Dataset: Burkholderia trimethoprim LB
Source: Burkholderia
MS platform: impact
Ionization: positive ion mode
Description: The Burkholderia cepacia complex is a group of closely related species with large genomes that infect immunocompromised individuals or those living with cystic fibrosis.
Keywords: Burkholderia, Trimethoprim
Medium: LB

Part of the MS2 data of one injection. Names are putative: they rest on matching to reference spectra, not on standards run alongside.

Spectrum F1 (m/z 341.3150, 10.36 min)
323.3049[100] <C20H39N2O+ (loss of H2O)>,341.3156[80] <precursor>,294.2785[34] <C19H36NO+ (loss of CH5NO)>,70.0649[28] <C4H8N+>
88.0752[21] <C4H10NO+>,324.3074[20],295.2827[7],97.1011[4]
83.0854[3],84.0442[3]
Annotation: C20H41N2O2+; most likely C20H40N2O2 as [M+H]+. No structure assigned. (p = 0.84)

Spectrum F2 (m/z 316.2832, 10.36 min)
256.2629[100] <C16H34NO+ (loss of C2H4O2)>,316.2838[82] <precursor>,257.2662[15],74.0593[3]
238.2521[2],212.2364[2],83.0849[1],258.2682[1]
Annotation: C18H38NO3+; most likely C18H37NO3 as [M+H]+. No structure assigned. (p = 0.99)

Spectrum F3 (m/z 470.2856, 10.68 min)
470.2893[100] <precursor>,329.2695[71] <C19H37O4+>,98.9842[46] <H4O4P+>,155.0104[44] <C3H8O5P+>
409.2367[36] <C19H38O7P+ (loss of C2H7NO)>,452.2773[32] <C21H43NO7P+ (loss of H2O)>,330.2734[13],216.0647[10]
410.2399[8],453.2839[8]
Annotation: C21H45NO8P+; most likely C21H44NO8P as [M+H]+. No structure assigned. (p = 0.97).
Structure candidates for C21H44NO8P [M+H]+, most likely first: NCCOP(=O)(O)OCC(O)COCCCCCCCCCCCCCCCC(=O)O (in silico): 0.10 | none of these: 0.90

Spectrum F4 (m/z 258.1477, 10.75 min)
258.1487[100] <precursor>,144.0801[39] <C10H10N+>,156.0803[36] <C11H10N+>,143.0727[32] <C10H9N+•>
212.1423[19] <C15H18N+ (loss of CH2O2)>,170.0954[13] <C12H12N+ (loss of C4H8O2)>,210.0039[5]
Annotation: C16H20NO2+; most likely C16H19NO2 as [M+H]+. No structure assigned. Likely class: Carboxylic acids and derivatives. (p = 0.99).
Structure candidates for C16H19NO2 [M+H]+, most likely first: 4-methyl-2-(naphthalen-2-ylamino)pentanoic acid, CC(C)CC(Nc1ccc2ccccc2c1)C(=O)O: 0.16 | none of these: 0.84

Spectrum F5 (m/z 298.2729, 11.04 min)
252.2681[100] <C17H34N+ (loss of CH2O2)>,298.2735[75] <precursor>,253.2713[18],95.0852[16] <C7H11+>
81.0696[10] <C6H9+>,83.0852[6] <C6H11+>,109.1009[6] <C8H13+>,97.1009[3]
69.0697[3],67.0543[3]
Annotation: C18H36NO2+; most likely C18H35NO2 as [M+H]+. No structure assigned. (p = 0.95).
Structure candidates for C18H35NO2 [M+H]+, most likely first: 2-aminooctadec-9-enoic acid, CCCCCCCCC=CCCCCCCC(N)C(=O)O: 0.41 | 6-dodecylpiperidine-2-carboxylic acid, CCCCCCCCCCCCC1CCCC(C(=O)O)N1: 0.06 | none of these: 0.53

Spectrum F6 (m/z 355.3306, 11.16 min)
337.3219[100] <C21H41N2O+ (loss of H2O)>,355.3320[77] <precursor>,70.0648[39] <C4H8N+>,88.0757[29] <C4H10NO+>
308.2950[28] <C20H38NO+ (loss of CH5NO)>,338.3247[23],84.0435[8] <C4H6NO+>,97.1005[6] <C7H13+>
309.2977[6],95.0853[4] <C7H11+>
Annotation: C21H43N2O2+; most likely C21H42N2O2 as [M+H]+. No structure assigned. (p = 0.72)

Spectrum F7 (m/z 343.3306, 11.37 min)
325.3201[100] <C20H41N2O+ (loss of H2O)>,343.3306[74] <precursor>,296.2934[65] <C19H38NO+ (loss of CH5NO)>,70.0646[29] <C4H8N+>
326.3220[26],88.0752[20] <C4H10NO+>,297.2969[16],188.0670[4]
85.1004[3],95.0847[2]
Annotation: Composition C20H43N2O2+; not identified further. (p = 1.00)

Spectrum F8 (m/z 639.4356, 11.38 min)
166.0852[100] <C9H12NO2+>,320.2208[78] <C19H30NO3+>,120.0800[56] <C8H10N+>,321.2247[14]
167.0885[9],121.0833[4],155.1420[3],274.2160[2]
149.0592[2],302.2118[1]
Annotation: Composition C38H59N2O6+; not identified further. (p = 0.97)

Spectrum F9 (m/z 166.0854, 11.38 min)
120.0800[100] <C8H10N+ phenylalanine immonium>,103.0538[31] <C8H7+ (loss of CH5NO2)>,121.0835[12],166.0859[9] <precursor>
91.0536[6] <C7H7+ benzyl/tropylium>,77.0380[5] <C6H5+ phenyl>,93.0692[5] <C7H9+ (loss of C2H3NO2)>
Annotation: C9H11NO2, seen as [M+H]+. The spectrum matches Phenylalanine, NC(Cc1ccccc1)C(=O)O (MSI level 2). May be an in-source fragment of F8.

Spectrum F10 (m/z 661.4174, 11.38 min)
342.2026[100] <C19H29NNaO3+>,343.3305[22] <C20H43N2O2+>,343.2053[19],325.3195[11] <C20H41N2O+>
296.2940[11] <C19H38NO+>,188.0671[4] <C9H11NNaO2+>,344.3346[4],326.3070[3]
344.2087[2],297.2961[2]
Annotation: Composition C38H58N2NaO6+; not identified further. (p = 0.94)

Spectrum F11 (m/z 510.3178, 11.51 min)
369.3001[100] <C22H41O4+>,510.3176[27] <precursor>,370.3036[22],95.0858[19] <C7H11+>
81.0698[19] <C6H9+>,109.1009[13] <C8H13+>,75.0442[9] <C3H7O2+>,98.9839[9] <H4O4P+>
173.0218[7] <C3H10O6P+>,83.0846[7] <C6H11+>
Annotation: Composition C24H49NO8P+; not identified further. (p = 0.99)

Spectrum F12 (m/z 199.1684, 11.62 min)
163.1481[100] <C12H19+ (loss of 2 H2O)>,181.1585[62] <C12H21O+ (loss of H2O)>,83.0853[46] <C6H11+>,97.1010[35] <C7H13+>
107.0854[31] <C8H11+ (loss of C4H12O2)>,81.0697[24] <C6H9+>,121.1010[23] <C9H13+ (loss of C3H10O2)>,95.0854[22] <C7H11+>
97.0645[20] <C6H9O+>,125.0961[19] <C8H13O+ (loss of C4H10O)>
Annotation: Composition C12H23O2+; not identified further. (p = 1.00)

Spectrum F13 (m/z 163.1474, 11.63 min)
163.1475[100] <precursor>,107.0856[33] <C8H11+ (loss of C4H8)>,93.0691[22] <C7H9+ (loss of C5H10)>,91.0541[22] <C7H7+ (loss of C5H12)>
79.0537[21] <C6H7+ (loss of C6H12)>,121.1010[21] <C9H13+ (loss of C3H6)>,95.0852[13] <C7H11+ (loss of C5H8)>,105.0697[13] <C8H9+ (loss of C4H10)>
81.0694[11] <C6H9+ (loss of C6H10)>,77.0384[9] <C6H5+ (loss of C6H14)>
Annotation: Composition C12H19+; not identified further. Possibly formed in the source. (p = 1.00)

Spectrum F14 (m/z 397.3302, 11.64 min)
199.1691[100] <C12H23O2+>,181.1582[59] <C12H21O+>,163.1476[40] <C12H19+>,200.1722[13]
83.0852[12] <C6H11+>,97.1010[10] <C7H13+>,182.1613[8],348.0152[7]
107.0848[6] <C8H11+>,81.0698[6] <C6H9+>
Annotation: Composition C24H45O4+; not identified further. (p = 1.00)

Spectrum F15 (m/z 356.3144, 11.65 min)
356.3159[100] <precursor>,296.2948[84] <C19H38NO+ (loss of C2H4O2)>,297.2985[16],95.0855[3]
100.0757[2],74.0601[2],81.0697[2],83.0854[2]
109.1005[1],298.3024[1]
Annotation: C21H42NO3+; most likely C21H41NO3 as [M+H]+. No structure assigned. (p = 0.90)

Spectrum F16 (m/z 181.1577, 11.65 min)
181.1585[100] <precursor>,163.1477[82] <C12H19+ (loss of H2O)>,95.0856[29] <C7H11+ (loss of C5H10O)>,107.0857[24] <C8H11+ (loss of C4H10O)>
81.0702[24] <C6H9+>,93.0695[19] <C7H9+ (loss of C5H12O)>,121.1015[17] <C9H13+ (loss of C3H8O)>,79.0543[16] <C6H7+>
97.1019[15] <C7H13+ (loss of C5H8O)>,97.0649[12] <C6H9O+ (loss of C6H12)>
Annotation: Composition C12H21O+; not identified further. (p = 1.00) May be an in-source fragment of F12.

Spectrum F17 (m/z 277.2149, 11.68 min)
277.2158[100] <precursor>,121.1013[31] <C9H13+>,93.0697[26] <C7H9+>,79.0544[19] <C6H7+>
135.1163[16] <C10H15+>,107.0862[15] <C8H11+>,81.0700[14] <C6H9+>,95.0855[12] <C7H11+>
91.0540[10] <C7H7+>,133.1020[5] <C10H13+>
Annotation: Composition C18H29O2+; not identified further. (p = 1.00)

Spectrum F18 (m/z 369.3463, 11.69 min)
369.3476[100] <precursor>,351.3369[95] <C22H43N2O+ (loss of H2O)>,322.3107[44] <C21H40NO+ (loss of CH5NO)>,70.0650[44] <C4H8N+>
88.0754[32] <C4H10NO+>,352.3388[25],323.3139[8],83.0857[7] <C6H11+>
84.0444[6] <C4H6NO+>,97.1012[5] <C7H13+>
Annotation: C22H45N2O2+; most likely C22H44N2O2 as [M+H]+. No structure assigned. (p = 0.74)

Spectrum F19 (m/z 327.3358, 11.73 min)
327.3367[100] <precursor>,310.3104[25] <C20H40NO+ (loss of NH3)>,72.0806[23] <C4H10N+>,311.3139[7]
256.2640[6] <C16H34NO+ (loss of C4H9N)>,325.3199[5],95.0857[3] <C7H11+>,85.1003[3] <C6H13+>
Annotation: [M+H]+ of C20H42N2O. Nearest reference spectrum palmitoylputrescine, CCCCCCCCCCCCCCCC(=O)NCCCCN; the fit is partial, so an isomer is as likely. Chain, branch and double-bond positions are not determined.

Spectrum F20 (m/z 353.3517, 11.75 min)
353.3516[100] <precursor>,86.0960[60] <C5H12N+>,296.2948[7] <C19H38NO+ (loss of C3H7N)>,69.0701[4] <C5H9+>
95.0849[3] <C7H11+>,83.0850[3] <C6H11+>,103.1230[3] <C5H15N2+>
Annotation: C22H45N2O+; most likely C22H44N2O as [M+H]+. No structure assigned. (p = 0.94)

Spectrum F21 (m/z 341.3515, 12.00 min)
341.3530[100] <precursor>,86.0966[61] <C5H12N+>,324.3267[4] <C21H42NO+ (loss of NH3)>,95.0852[4] <C7H11+>
Annotation: C21H45N2O+; most likely C21H44N2O as [M+H]+. No structure assigned. (p = 0.98).
Structure candidates for C21H44N2O [M+H]+, most likely first: N-(5-aminopentyl)hexadecanamide, CCCCCCCCCCCCCCCC(=O)NCCCCCN (in silico): 0.11 | none of these: 0.89

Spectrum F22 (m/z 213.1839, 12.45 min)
177.1633[100] <C13H21+ (loss of 2 H2O)>,195.1738[58] <C13H23O+ (loss of H2O)>,97.1008[39] <C7H13+>,95.0851[33] <C7H11+>
83.0850[30] <C6H11+>,211.1437[29],121.1007[27],81.0695[23] <C6H9+>
135.1161[22] <C10H15+ (loss of C3H10O2)>,97.0646[21]
Annotation: [M+H]+ of C13H24O2. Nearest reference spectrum delta-Tridecalactone, CCCCCCCCC1CCCC(=O)O1; the fit is partial, so an isomer is as likely.

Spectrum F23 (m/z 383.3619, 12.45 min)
383.3624[100] <precursor>,365.3520[91] <C23H45N2O+ (loss of H2O)>,70.0650[30] <C4H8N+>,336.3250[28] <C22H42NO+ (loss of CH5NO)>
88.0755[23] <C4H10NO+>,366.3531[22],337.3306[8],97.1005[6] <C7H13+>
105.1017[3],83.0853[3]
Annotation: C23H47N2O2+; most likely C23H46N2O2 as [M+H]+. No structure assigned. (p = 0.93)

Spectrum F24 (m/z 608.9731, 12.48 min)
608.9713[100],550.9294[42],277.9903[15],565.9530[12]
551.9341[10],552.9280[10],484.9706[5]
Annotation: No confident match or formula.

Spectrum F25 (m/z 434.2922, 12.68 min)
179.0378[100] <C6H11O4S+>,196.0643[70] <C6H14NO4S+>,358.2424[43] <C19H36NO3S+ (loss of C3H8O2)>,120.0117[42] <C3H6NO2S+>
326.2699[25] <C19H36NO3+>,434.2952[22] <precursor>,178.0540[22] <C6H12NO3S+>,89.0057[19] <C3H5OS+>
107.0163[16] <C3H7O2S+>,122.0270[12] <C3H8NO2S+>
Annotation: C22H44NO5S+; most likely C22H43NO5S as [M+H]+. No structure assigned. (p = 0.99).
Structure candidates for C22H43NO5S [M+H]+, most likely first: CCCCCCCCCCCCCCCC(=O)NC(CSCC(O)CO)C(=O)O: 0.50 | CCCCCCCCCCCCCCCC(=O)NC(CSC(CO)CO)C(=O)O: 0.09 | none of these: 0.41

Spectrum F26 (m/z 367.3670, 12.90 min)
367.3671[100] <precursor>,72.0803[21] <C4H10N+>,350.3412[17] <C23H44NO+ (loss of NH3)>,227.1278[4]
83.0855[4] <C6H11+>,97.1018[4] <C7H13+>,95.0843[3]
Annotation: Lipid FA 19:1 amide of putrescine (C23H46N2O, [M+H]+); chains and positions are not fixed. (p = 0.92)

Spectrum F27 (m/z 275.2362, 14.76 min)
275.2372[100] <precursor>,93.0698[51] <C7H9+>,257.2272[41] <C19H29+ (loss of H2O)>,109.1012[27] <C8H13+>
107.0858[26] <C8H11+>,95.0855[24] <C7H11+>,149.1327[23] <C11H17+>,133.1009[22] <C10H13+>
105.0699[21] <C8H9+>,175.1483[20] <C13H19+>
Annotation: Composition C19H31O+; not identified further. (p = 1.00)

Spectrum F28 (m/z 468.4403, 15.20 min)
468.4402[100] <precursor>,311.2940[61] <C20H39O2+>,102.0912[36] <C5H12NO+>,368.3519[32] <C23H46NO2+>
85.0646[13] <C5H9O+>,312.2973[13],84.0806[8] <C5H10N+>,123.1170[7] <C9H15+>
369.3548[7],81.0696[3] <C6H9+>
Annotation: C29H58NO3+; most likely C29H57NO3 as [M+H]+. No structure assigned. (p = 0.93).
Structure candidates for C29H57NO3 [M+H]+, most likely first: CCCCCCCCCCCCCCCCCC(=O)OCCN1C(C)(C)CC(O)CC1(C)C: 0.60 | none of these: 0.40

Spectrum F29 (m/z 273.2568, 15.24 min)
273.2572[100] <precursor>,109.1009[51] <C8H13+>,107.0850[50] <C8H11+>,95.0852[49] <C7H11+>
149.1319[45] <C11H17+>,81.0695[41] <C6H9+>,217.1942[37] <C16H25+ (loss of C4H8)>,123.1164[35] <C9H15+>
121.1006[35] <C9H13+>,93.0695[32] <C7H9+>
Annotation: Composition C20H33+; not identified further. (p = 1.00)

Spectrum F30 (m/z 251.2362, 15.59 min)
251.2374[100] <precursor>,233.2268[44] <C17H29+ (loss of H2O)>,81.0698[30] <C6H9+>,95.0853[20] <C7H11+>
83.0852[19] <C6H11+>,135.1169[17] <C10H15+>,121.1012[17] <C9H13+>,107.0857[16] <C8H11+>
93.0700[15] <C7H9+>,97.1009[15] <C7H13+>
Annotation: Composition C17H31O+; not identified further. (p = 1.00)
